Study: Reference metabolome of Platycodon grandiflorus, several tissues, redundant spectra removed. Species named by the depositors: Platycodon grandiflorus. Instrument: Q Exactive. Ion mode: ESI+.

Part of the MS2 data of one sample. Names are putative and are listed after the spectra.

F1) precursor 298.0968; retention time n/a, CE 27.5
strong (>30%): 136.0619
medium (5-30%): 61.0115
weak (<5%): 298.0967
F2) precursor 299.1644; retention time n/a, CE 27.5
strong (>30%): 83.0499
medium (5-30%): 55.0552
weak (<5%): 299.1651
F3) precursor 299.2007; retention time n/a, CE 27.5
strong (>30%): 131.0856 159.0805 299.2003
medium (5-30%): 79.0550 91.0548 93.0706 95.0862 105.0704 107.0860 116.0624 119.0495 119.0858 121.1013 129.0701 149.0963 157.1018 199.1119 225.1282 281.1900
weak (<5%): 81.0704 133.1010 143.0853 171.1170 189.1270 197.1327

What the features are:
F1 (298.0968): Level 2: 5'-methylthioadenosine | C11H15N5O3S | [M+H]+ | CSCC1OC(n2cnc3c(N)ncnc32)C(O)C1O. Class: Nucleosides, nucleotides, and analogues / 5-deoxyribonucleosides.
Peak assignments: 61.0115: C2H5S+; 136.0619: C5H6N5+ protonated adenine; 298.0967: precursor
F2 (299.1644): The ion is C19H23O3+.
Peak assignments: 55.0552: C4H7+; 83.0499: C5H7O+; 299.1651: precursor
F3 (299.2007): The ion is C20H27O2+.
Peak assignments: 79.0550: C6H7+; 81.0704: C6H9+; 91.0548: C7H7+; 93.0706: C7H9+; 95.0862: C7H11+; 105.0704: C8H9+ loss of C12H18O2; 107.0860: C8H11+ loss of C12H16O2; 119.0495: C8H7O+ loss of C12H20O; 119.0858: C9H11+ loss of C11H16O2; 121.1013: C9H13+ loss of C11H14O2; 129.0701: C10H9+ loss of C10H18O2; 131.0856: C10H11+ loss of C10H16O2; 133.1010: C10H13+ loss of C10H14O2; 143.0853: C11H11+ loss of C9H16O2; 149.0963: C10H13O+ loss of C10H14O; 157.1018: C12H13+ loss of C8H14O2; 159.0805: C11H11O+ loss of C9H16O; 171.1170: C13H15+ loss of C7H12O2; 189.1270: C13H17O+ loss of C7H10O; 197.1327: C15H17+ loss of C5H10O2; 199.1119: C14H15O+ loss of C6H12O; 225.1282: C16H17O+ loss of C4H10O; 281.1900: C20H25O+ loss of H2O; 299.2003: precursor
